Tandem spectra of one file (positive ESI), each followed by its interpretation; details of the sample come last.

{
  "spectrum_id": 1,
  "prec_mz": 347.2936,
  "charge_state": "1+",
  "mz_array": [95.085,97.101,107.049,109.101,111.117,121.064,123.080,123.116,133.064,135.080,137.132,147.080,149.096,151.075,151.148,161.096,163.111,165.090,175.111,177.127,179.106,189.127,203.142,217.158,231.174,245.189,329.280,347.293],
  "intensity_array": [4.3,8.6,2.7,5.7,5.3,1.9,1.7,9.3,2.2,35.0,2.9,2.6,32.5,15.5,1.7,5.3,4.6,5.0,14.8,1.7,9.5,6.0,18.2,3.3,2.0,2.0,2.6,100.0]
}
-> Ion formula C23H39O2+; adduct and structure open. Confidence 0.93. RT 35.5 min.
Annotated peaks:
  95.085 C7H11+
  97.101 C7H13+
  107.049 C7H7O+
  109.101 C8H13+
  111.117 C8H15+
  121.064 C8H9O+
  123.080 C8H11O+
  123.116 C9H15+
  133.064 C9H9O+
  135.080 C9H11O+
  137.132 C10H17+
  147.080 C10H11O+
  149.096 C10H13O+
  151.075 C9H11O2+
  151.148 C11H19+
  161.096 C11H13O+
  163.111 C11H15O+
  165.090 C10H13O2+
  175.111 C12H15O+
  177.127 C12H17O+
  179.106 C11H15O2+
  189.127 C13H17O+
  203.142 C14H19O+
  217.158 C15H21O+
  231.174 C16H23O+
  245.189 C17H25O+
  347.293 C23H39O2+ (precursor)

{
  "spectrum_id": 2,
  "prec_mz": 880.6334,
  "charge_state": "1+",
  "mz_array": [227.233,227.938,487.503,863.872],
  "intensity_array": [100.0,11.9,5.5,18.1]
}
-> Unassigned. RT 35.8 min.

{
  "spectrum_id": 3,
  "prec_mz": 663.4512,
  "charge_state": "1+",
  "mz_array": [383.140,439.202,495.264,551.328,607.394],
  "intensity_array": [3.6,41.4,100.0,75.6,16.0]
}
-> Neutral formula C42H63O4P ([M+H]+); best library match Tris(2,4-di-tert-butylphenyl)phosphate, SMILES CC(C)(C)c1ccc(OP(=O)(Oc2ccc(C(C)(C)C)cc2C(C)(C)C)Oc2ccc(C(C)(C)C)cc2C(C)(C)C)c(C(C)(C)C)c1. (Organic phosphoric acids and derivatives). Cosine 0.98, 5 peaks. RT 36.2 min.
Annotated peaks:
  383.140 C22H24O4P+
  439.202 C26H32O4P+
  495.264 C30H40O4P+
  551.328 C34H48O4P+
  607.394 C38H56O4P+ loss of C4H8

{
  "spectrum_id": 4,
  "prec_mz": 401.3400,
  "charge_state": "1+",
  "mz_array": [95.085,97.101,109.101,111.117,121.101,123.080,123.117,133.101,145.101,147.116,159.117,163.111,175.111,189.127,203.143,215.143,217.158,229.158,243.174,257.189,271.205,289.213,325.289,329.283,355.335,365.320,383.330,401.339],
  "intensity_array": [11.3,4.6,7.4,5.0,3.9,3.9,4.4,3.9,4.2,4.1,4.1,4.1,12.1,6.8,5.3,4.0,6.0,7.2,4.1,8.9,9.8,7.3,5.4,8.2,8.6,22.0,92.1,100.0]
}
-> Ion formula C27H45O2+; adduct and structure open. Class: Steroids and steroid derivatives. Confidence 1.00. RT 36.4 min.
Annotated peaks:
  95.085 C7H11+
  97.101 C7H13+
  109.101 C8H13+
  111.117 C8H15+
  121.101 C9H13+
  123.080 C8H11O+
  123.117 C9H15+
  133.101 C10H13+
  145.101 C11H13+
  147.116 C11H15+
  159.117 C12H15+
  163.111 C11H15O+
  175.111 C12H15O+
  189.127 C13H17O+
  203.143 C14H19O+
  215.143 C15H19O+
  217.158 C15H21O+
  229.158 C16H21O+
  243.174 C17H23O+
  257.189 C18H25O+
  271.205 C19H27O+
  325.289 C24H37+ loss of C3H8O2
  329.283 C23H37O+ loss of C4H8O
  355.335 C26H43+ loss of CH2O2
  365.320 C27H41+ loss of 2 H2O
  383.330 C27H43O+ loss of H2O
  401.339 C27H45O2+ (precursor)

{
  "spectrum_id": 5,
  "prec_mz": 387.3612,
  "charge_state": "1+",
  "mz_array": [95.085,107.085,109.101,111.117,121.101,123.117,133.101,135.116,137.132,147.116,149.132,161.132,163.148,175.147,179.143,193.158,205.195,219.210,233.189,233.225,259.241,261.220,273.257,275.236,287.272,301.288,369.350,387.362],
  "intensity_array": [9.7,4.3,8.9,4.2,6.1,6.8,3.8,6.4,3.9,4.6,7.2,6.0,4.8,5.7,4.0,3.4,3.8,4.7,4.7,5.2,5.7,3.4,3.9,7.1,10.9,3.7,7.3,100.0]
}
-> Ion formula C27H47O+; adduct and structure open. Class: Steroids and steroid derivatives. Confidence 1.00. RT 36.9 min.
Annotated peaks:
  95.085 C7H11+
  107.085 C8H11+
  109.101 C8H13+
  111.117 C8H15+
  121.101 C9H13+
  123.117 C9H15+
  133.101 C10H13+
  135.116 C10H15+
  137.132 C10H17+
  147.116 C11H15+
  149.132 C11H17+
  161.132 C12H17+
  163.148 C12H19+
  175.147 C13H19+
  179.143 C12H19O+
  193.158 C13H21O+
  205.195 C15H25+
  219.210 C16H27+
  233.189 C16H25O+
  233.225 C17H29+
  259.241 C19H31+
  261.220 C18H29O+
  273.257 C20H33+
  275.236 C19H31O+
  287.272 C21H35+
  301.288 C22H37+ loss of C5H10O
  369.350 C27H45+ loss of H2O
  387.362 C27H47O+ (precursor)

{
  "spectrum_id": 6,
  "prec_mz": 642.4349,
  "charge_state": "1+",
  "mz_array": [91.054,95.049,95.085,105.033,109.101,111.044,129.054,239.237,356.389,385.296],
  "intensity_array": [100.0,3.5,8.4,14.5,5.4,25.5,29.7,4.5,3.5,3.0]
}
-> Ion C38H60NO7+, likely [M+NH4]+ of C38H56O7; structure open. Confidence 0.94. RT 37.0 min.
Chance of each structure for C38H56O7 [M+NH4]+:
  CCCCCCCCCCCCCCCCCC(=O)OCC(O)C1OC(c2ccccc2)OC2COC(c3ccccc3)OC21, p=0.06
  CC(C)CCCCCCCCCCCCCCC(=O)OCC(O)C1OC(c2ccccc2)OC2COC(c3ccccc3)OC21, p=0.04
  something else, p=0.90
Annotated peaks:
  91.054 C7H7+
  95.085 C7H11+
  105.033 C7H5O+
  109.101 C8H13+
  111.044 C6H7O2+
  129.054 C6H9O3+
  239.237 C16H31O+

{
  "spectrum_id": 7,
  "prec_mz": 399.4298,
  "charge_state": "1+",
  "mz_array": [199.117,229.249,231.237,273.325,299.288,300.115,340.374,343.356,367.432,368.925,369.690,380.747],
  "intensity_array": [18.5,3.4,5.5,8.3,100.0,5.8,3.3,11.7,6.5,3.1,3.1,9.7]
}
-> Unknown. RT 37.0 min.

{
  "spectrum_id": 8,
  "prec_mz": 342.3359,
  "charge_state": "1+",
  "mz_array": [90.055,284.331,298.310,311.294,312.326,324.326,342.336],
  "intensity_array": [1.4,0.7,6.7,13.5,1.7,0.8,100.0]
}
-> Ion C21H44NO2+, likely [M+H]+ of C21H43NO2; structure open. Class: Fatty Acyls. Confidence 0.97. RT 37.4 min.
Annotated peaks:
  90.055 C3H8NO2+
  284.331 C19H42N+ loss of C2H2O2
  298.310 C19H40NO+ loss of C2H4O
  311.294 C20H39O2+ loss of CH5N
  312.326 C20H42NO+ loss of CH2O
  324.326 C21H42NO+ loss of H2O
  342.336 C21H44NO2+ (precursor)

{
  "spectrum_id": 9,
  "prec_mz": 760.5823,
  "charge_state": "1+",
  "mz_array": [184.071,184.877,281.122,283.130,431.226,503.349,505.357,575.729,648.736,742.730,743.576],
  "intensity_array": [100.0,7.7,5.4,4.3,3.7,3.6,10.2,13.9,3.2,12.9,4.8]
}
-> Lipid: PC 34:1 (C42H82NO8P, [M+H]+). RT 37.4 min.
Annotated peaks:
  283.130 C11H24O6P+

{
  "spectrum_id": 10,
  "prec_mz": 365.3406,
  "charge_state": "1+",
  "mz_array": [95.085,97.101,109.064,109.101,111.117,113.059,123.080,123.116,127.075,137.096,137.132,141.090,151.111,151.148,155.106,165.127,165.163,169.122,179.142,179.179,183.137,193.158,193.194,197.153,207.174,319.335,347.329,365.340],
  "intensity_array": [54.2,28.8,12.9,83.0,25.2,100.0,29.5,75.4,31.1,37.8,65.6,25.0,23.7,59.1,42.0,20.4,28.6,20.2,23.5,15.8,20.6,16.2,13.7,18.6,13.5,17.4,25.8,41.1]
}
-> Ion formula C24H45O2+; adduct and structure open. Confidence 0.96. RT 38.1 min.
Annotated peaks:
  95.085 C7H11+
  97.101 C7H13+
  109.064 C7H9O+
  109.101 C8H13+
  111.117 C8H15+
  113.059 C6H9O2+
  123.080 C8H11O+
  123.116 C9H15+
  127.075 C7H11O2+
  137.096 C9H13O+
  137.132 C10H17+
  141.090 C8H13O2+
  151.111 C10H15O+
  151.148 C11H19+
  155.106 C9H15O2+
  165.127 C11H17O+
  165.163 C12H21+
  169.122 C10H17O2+
  179.142 C12H19O+
  179.179 C13H23+
  183.137 C11H19O2+
  193.158 C13H21O+
  193.194 C14H25+
  197.153 C12H21O2+
  207.174 C14H23O+
  319.335 C23H43+ loss of CH2O2
  347.329 C24H43O+ loss of H2O
  365.340 C24H45O2+ (precursor)

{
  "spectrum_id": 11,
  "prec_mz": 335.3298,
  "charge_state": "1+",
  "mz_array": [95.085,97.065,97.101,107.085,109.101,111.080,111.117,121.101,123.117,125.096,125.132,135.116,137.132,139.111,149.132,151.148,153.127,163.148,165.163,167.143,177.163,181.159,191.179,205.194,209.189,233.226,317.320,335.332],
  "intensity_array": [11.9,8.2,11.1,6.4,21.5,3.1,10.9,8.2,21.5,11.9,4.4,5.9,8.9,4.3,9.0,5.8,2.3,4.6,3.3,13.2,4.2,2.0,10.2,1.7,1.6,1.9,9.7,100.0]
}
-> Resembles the [M+H-H2O]+ spectrum of Lactobacillic acid (CCCCCCC1CC1CCCCCCCCCC(=O)O, m/z 279.2682); the precursor differs by +C4H8. Ion formula C23H43O+. The link is tentative. RT 38.1 min.
Annotated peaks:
  95.085 C7H11+
  97.065 C6H9O+
  97.101 C7H13+
  107.085 C8H11+
  109.101 C8H13+
  111.080 C7H11O+
  111.117 C8H15+
  121.101 C9H13+
  123.117 C9H15+
  125.096 C8H13O+
  125.132 C9H17+
  135.116 C10H15+
  137.132 C10H17+
  139.111 C9H15O+
  149.132 C11H17+
  151.148 C11H19+
  153.127 C10H17O+
  163.148 C12H19+
  165.163 C12H21+
  167.143 C11H19O+
  177.163 C13H21+
  181.159 C12H21O+
  191.179 C14H23+
  205.194 C15H25+
  209.189 C14H25O+
  233.226 C17H29+
  317.320 C23H41+ loss of H2O
  335.332 C23H43O+ (precursor)

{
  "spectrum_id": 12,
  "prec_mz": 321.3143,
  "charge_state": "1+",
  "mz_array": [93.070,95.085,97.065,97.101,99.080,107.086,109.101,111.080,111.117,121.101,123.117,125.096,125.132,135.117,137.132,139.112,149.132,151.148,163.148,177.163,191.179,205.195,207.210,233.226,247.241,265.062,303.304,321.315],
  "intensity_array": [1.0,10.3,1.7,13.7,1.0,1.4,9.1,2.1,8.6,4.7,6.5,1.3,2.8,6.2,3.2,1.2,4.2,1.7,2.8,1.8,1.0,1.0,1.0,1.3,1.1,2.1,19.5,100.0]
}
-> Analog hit: Lactobacillic acid | CCCCCCC1CC1CCCCCCCCCC(=O)O | [M+H-H2O]+ | delta +42.0470 | +C3H6. That gives C22H41O+. RT 39.4 min.
Annotated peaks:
  93.070 C7H9+
  95.085 C7H11+
  97.065 C6H9O+
  97.101 C7H13+
  99.080 C6H11O+
  107.086 C8H11+
  109.101 C8H13+
  111.080 C7H11O+
  111.117 C8H15+
  121.101 C9H13+
  123.117 C9H15+
  125.096 C8H13O+
  125.132 C9H17+
  135.117 C10H15+
  137.132 C10H17+
  139.112 C9H15O+
  149.132 C11H17+
  151.148 C11H19+
  163.148 C12H19+
  177.163 C13H21+
  191.179 C14H23+
  205.195 C15H25+
  207.210 C15H27+
  233.226 C17H29+ loss of C5H12O
  247.241 C18H31+ loss of C4H10O
  303.304 C22H39+ loss of H2O
  321.315 C22H41O+ (precursor)

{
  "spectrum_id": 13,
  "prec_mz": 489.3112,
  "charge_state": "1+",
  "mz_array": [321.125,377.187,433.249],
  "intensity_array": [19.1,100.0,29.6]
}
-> Ion C29H46O4P+, likely [M+H]+ of C29H45O4P; structure open. Confidence 0.92. RT 39.5 min.
Chance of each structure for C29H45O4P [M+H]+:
  bis(2,4-ditert-butylphenyl) methyl phosphate, COP(=O)(Oc1ccc(C(C)(C)C)cc1C(C)(C)C)Oc1ccc(C(C)(C)C)cc1C(C)(C)C, p=0.31
  something else, p=0.69
Annotated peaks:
  321.125 C17H22O4P+
  377.187 C21H30O4P+
  433.249 C25H38O4P+ loss of C4H8

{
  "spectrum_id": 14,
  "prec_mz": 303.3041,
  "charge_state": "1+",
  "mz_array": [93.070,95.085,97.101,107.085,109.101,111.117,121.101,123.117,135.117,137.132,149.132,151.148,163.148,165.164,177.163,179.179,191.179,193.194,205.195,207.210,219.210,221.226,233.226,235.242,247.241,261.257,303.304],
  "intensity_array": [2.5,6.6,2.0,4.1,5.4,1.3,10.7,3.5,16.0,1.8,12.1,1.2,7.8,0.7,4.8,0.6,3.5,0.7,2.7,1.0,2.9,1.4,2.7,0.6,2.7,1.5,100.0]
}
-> Ion formula C22H39+; adduct and structure open. Confidence 1.00. RT 39.5 min.
Chance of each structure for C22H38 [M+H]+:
  CCC=CCC=CCC=CCC=CCCCCCCCCC (in silico), p=0.11
  something else, p=0.89
Annotated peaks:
  93.070 C7H9+
  95.085 C7H11+
  97.101 C7H13+
  107.085 C8H11+
  109.101 C8H13+
  111.117 C8H15+
  121.101 C9H13+
  123.117 C9H15+
  135.117 C10H15+
  137.132 C10H17+
  149.132 C11H17+
  151.148 C11H19+
  163.148 C12H19+
  165.164 C12H21+
  177.163 C13H21+
  191.179 C14H23+
  193.194 C14H25+
  205.195 C15H25+ loss of C7H14
  207.210 C15H27+ loss of C7H12
  219.210 C16H27+ loss of C6H12
  221.226 C16H29+ loss of C6H10
  233.226 C17H29+ loss of C5H10
  247.241 C18H31+ loss of C4H8
  261.257 C19H33+ loss of C3H6
  303.304 C22H39+ (precursor)

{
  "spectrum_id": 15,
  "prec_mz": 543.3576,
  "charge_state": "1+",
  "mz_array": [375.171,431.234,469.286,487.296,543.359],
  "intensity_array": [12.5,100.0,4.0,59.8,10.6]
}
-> Ion C33H52O4P+, likely [M+H]+ of C33H51O4P; structure open. Confidence 0.91. RT 39.6 min.
Chance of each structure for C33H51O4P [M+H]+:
  CCC(C)OP1(=O)Oc2c(cc(C(C)(C)C)cc2C(C)(C)C)Cc2cc(C(C)(C)C)cc(C(C)(C)C)c2O1, p=0.14
  something else, p=0.86
Annotated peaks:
  375.171 C21H28O4P+
  431.234 C25H36O4P+
  469.286 C29H42O3P+ loss of C4H10O
  487.296 C29H44O4P+ loss of C4H8
  543.359 C33H52O4P+ (precursor)

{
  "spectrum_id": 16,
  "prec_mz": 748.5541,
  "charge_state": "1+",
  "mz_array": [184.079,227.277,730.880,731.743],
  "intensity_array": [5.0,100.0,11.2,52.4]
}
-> Unassigned. RT 39.8 min.

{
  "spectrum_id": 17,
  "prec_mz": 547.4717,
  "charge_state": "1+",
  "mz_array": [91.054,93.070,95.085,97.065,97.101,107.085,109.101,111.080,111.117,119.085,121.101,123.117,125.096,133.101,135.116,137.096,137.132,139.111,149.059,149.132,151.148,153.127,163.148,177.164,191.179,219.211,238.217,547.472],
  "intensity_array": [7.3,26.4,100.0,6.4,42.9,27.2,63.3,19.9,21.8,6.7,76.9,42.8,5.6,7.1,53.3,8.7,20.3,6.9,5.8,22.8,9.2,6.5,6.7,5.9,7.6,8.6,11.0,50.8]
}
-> Ion C35H63O4+, likely [M+H-H2O]+ of C35H64O5; structure open. Class: Glycerolipids. Confidence 0.91. RT 40.1 min.
Annotated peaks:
  91.054 C7H7+
  93.070 C7H9+
  95.085 C7H11+
  97.065 C6H9O+
  97.101 C7H13+
  107.085 C8H11+
  109.101 C8H13+
  111.080 C7H11O+
  111.117 C8H15+
  119.085 C9H11+
  121.101 C9H13+
  123.117 C9H15+
  125.096 C8H13O+
  133.101 C10H13+
  135.116 C10H15+
  137.096 C9H13O+
  137.132 C10H17+
  139.111 C9H15O+
  149.059 C9H9O2+
  149.132 C11H17+
  151.148 C11H19+
  153.127 C10H17O+
  163.148 C12H19+
  177.164 C13H21+
  191.179 C14H23+
  219.211 C16H27+
  547.472 C35H63O4+ (precursor)

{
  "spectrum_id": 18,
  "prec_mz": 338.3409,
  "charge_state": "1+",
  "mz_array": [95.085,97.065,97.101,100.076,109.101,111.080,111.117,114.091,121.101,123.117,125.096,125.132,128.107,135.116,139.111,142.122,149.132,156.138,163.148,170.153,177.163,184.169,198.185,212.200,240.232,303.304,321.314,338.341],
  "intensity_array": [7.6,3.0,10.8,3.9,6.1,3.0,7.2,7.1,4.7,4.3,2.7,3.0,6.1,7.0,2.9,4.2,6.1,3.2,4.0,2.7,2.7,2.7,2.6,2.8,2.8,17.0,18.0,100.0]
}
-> [M+H]+ of FA 22:1 amide, C22H43NO; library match, given at the level the spectrum supports. Belongs to fatty acid amide. RT 40.3 min.
Annotated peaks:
  97.101 C7H13+
  109.101 C8H13+
  111.117 C8H15+
  114.091 C6H12NO+
  121.101 C9H13+
  123.117 C9H15+
  125.132 C9H17+
  128.107 C7H14NO+
  135.116 C10H15+
  139.111 C9H15O+
  142.122 C8H16NO+
  149.132 C11H17+
  156.138 C9H18NO+
  163.148 C12H19+
  170.153 C10H20NO+
  177.163 C13H21+
  184.169 C11H22NO+
  198.185 C12H24NO+
  212.200 C13H26NO+
  240.232 C15H30NO+ loss of C7H14
  303.304 C22H39+ loss of H2O + NH3
  321.314 C22H41O+ loss of NH3
  338.341 C22H44NO+ (precursor)

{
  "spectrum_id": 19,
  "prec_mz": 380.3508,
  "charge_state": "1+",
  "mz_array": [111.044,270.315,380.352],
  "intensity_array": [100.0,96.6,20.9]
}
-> Ion C24H46NO2+, likely [M+H]+ of C24H45NO2; structure open. Confidence 0.92. RT 41.3 min.
Chance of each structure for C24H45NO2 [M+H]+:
  CCCCCCCCCCCCCCCCCCNCc1ccc(CO)o1 (in silico), p=0.23
  something else, p=0.77
Annotated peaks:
  111.044 C6H7O2+
  270.315 C18H40N+
  380.352 C24H46NO2+ (precursor)

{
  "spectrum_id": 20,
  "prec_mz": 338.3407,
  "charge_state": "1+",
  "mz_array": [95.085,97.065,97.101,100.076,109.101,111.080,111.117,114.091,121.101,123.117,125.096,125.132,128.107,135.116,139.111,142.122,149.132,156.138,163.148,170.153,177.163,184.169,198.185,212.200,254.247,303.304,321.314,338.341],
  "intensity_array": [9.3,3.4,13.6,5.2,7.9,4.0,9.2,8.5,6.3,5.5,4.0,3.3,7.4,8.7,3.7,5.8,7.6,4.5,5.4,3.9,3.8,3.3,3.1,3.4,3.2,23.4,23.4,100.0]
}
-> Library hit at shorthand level: FA 22:1 amide | C22H43NO | [M+H]+. Double-bond position and branching are not determined. Class: fatty acid amide. RT 41.3 min.
Annotated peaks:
  95.085 C7H11+
  97.065 C6H9O+
  97.101 C7H13+
  100.076 C5H10NO+
  109.101 C8H13+
  111.080 C7H11O+
  111.117 C8H15+
  114.091 C6H12NO+
  121.101 C9H13+
  123.117 C9H15+
  125.096 C8H13O+
  125.132 C9H17+
  128.107 C7H14NO+
  135.116 C10H15+
  139.111 C9H15O+
  142.122 C8H16NO+
  149.132 C11H17+
  156.138 C9H18NO+
  163.148 C12H19+
  170.153 C10H20NO+
  177.163 C13H21+
  184.169 C11H22NO+
  198.185 C12H24NO+
  212.200 C13H26NO+
  254.247 C16H32NO+ loss of C6H12
  303.304 C22H39+ loss of H2O + NH3
  321.314 C22H41O+ loss of NH3
  338.341 C22H44NO+ (precursor)

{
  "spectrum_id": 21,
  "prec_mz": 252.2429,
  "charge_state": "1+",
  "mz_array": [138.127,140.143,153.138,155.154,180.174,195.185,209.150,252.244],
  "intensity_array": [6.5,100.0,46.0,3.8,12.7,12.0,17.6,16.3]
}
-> Ion C15H30N3+, likely [M+H]+ of C15H29N3; structure open. Confidence 0.97. RT 43.4 min.
Annotated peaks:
  138.127 C9H16N+
  140.143 C9H18N+
  153.138 C9H17N2+ loss of C6H13N
  180.174 C12H22N+ loss of C3H8N2
  195.185 C12H23N2+ loss of C3H7N
  252.244 C15H30N3+ (precursor)

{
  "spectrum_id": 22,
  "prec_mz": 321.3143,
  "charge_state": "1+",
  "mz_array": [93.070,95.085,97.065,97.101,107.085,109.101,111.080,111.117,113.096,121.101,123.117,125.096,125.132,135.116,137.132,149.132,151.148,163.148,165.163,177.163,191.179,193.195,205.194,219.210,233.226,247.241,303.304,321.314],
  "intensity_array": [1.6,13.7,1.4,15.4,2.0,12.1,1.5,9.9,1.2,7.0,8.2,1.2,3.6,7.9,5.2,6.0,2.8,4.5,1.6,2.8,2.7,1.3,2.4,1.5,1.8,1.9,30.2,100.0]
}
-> Ion formula C22H41O+; adduct and structure open. Class: Fatty Acyls. Confidence 1.00. RT 44.0 min.
Annotated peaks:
  93.070 C7H9+
  95.085 C7H11+
  97.065 C6H9O+
  97.101 C7H13+
  107.085 C8H11+
  109.101 C8H13+
  111.080 C7H11O+
  111.117 C8H15+
  113.096 C7H13O+
  121.101 C9H13+
  123.117 C9H15+
  125.096 C8H13O+
  125.132 C9H17+
  135.116 C10H15+
  137.132 C10H17+
  149.132 C11H17+
  151.148 C11H19+
  163.148 C12H19+
  165.163 C12H21+
  177.163 C13H21+
  191.179 C14H23+
  193.195 C14H25+
  205.194 C15H25+
  219.210 C16H27+
  233.226 C17H29+ loss of C5H12O
  247.241 C18H31+ loss of C4H10O
  303.304 C22H39+ loss of H2O
  321.314 C22H41O+ (precursor)

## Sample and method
Source: Homo sapiens
Mass spectrometer: LTQ Orbitrap Velos
Treatment: icMERS-CoV infection
Material: primary human airway epithelial cells
Method: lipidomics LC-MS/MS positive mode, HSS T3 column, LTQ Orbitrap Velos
Time: 12 h
Title: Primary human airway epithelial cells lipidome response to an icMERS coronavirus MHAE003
